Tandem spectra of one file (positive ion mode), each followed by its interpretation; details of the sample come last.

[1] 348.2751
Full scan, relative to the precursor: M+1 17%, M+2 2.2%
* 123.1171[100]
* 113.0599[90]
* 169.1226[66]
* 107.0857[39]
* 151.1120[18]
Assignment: The ion is C18H38NO5+. Retention 1.0 min. Energy setting: 30.
Peaks: m/z 107.0857 C8H11+; m/z 113.0599 C6H9O2+; m/z 123.1171 C9H15+; m/z 151.1120 C10H15O+ loss of C8H23NO4; m/z 169.1226 C10H17O2+ loss of C8H21NO3

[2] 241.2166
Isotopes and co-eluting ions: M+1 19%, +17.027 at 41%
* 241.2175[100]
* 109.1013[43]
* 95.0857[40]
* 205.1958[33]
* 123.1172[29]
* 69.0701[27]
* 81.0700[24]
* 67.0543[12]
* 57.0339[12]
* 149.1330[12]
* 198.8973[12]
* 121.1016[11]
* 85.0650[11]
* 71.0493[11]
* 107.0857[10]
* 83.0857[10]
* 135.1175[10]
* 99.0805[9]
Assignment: The ion is C15H29O2+. Retention 1.0 min. Energy setting: 30.
Peaks: m/z 57.0339 C3H5O+ loss of C12H24O; m/z 67.0543 C5H7+ loss of C10H22O2; m/z 69.0701 C5H9+ loss of C10H20O2; m/z 71.0493 C4H7O+ loss of C11H22O; m/z 81.0700 C6H9+ loss of C9H20O2; m/z 83.0857 C6H11+ loss of C9H18O2; m/z 85.0650 C5H9O+ loss of C10H20O; m/z 95.0857 C7H11+ loss of C8H18O2; m/z 99.0805 C6H11O+ loss of C9H18O; m/z 107.0857 C8H11+ loss of C7H18O2; m/z 109.1013 C8H13+ loss of C7H16O2; m/z 121.1016 C9H13+ loss of C6H16O2; m/z 123.1172 C9H15+ loss of C6H14O2; m/z 205.1958 C15H25+ loss of 2 H2O; m/z 241.2175 precursor

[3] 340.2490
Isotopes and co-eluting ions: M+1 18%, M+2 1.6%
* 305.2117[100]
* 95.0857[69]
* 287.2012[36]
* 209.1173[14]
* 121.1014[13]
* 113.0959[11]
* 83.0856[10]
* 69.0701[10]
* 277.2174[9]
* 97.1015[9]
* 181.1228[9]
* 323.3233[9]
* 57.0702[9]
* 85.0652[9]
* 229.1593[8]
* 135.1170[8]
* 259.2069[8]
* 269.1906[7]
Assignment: The ion is C19H34NO4+. Retention 1.0 min. Energy setting: 30.
Peaks: m/z 57.0702 C4H9+; m/z 69.0701 C5H9+; m/z 83.0856 C6H11+; m/z 85.0652 C5H9O+; m/z 95.0857 C7H11+; m/z 97.1015 C7H13+; m/z 113.0959 C7H13O+; m/z 121.1014 C9H13+; m/z 135.1170 C10H15+; m/z 181.1228 C11H17O2+ loss of C8H17NO2; m/z 209.1173 C12H17O3+ loss of C7H17NO; m/z 229.1593 C16H21O+ loss of C3H13NO3; m/z 259.2069 C18H27O+ loss of CH7NO3; m/z 269.1906 C19H25O+ loss of H9NO3; m/z 277.2174 C18H29O2+ loss of CH5NO2; m/z 287.2012 C19H27O2+ loss of 2 H2O + NH3; m/z 305.2117 C19H29O3+ loss of H2O + NH3

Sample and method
Organism: Homo sapiens
Instrument: Thermo Q Exactive Plus Orbitrap
Time: time point 14
Material: jejunum lumen supernatant
Method: HILIC, positive mode
Run details: factor: Time point 14
Data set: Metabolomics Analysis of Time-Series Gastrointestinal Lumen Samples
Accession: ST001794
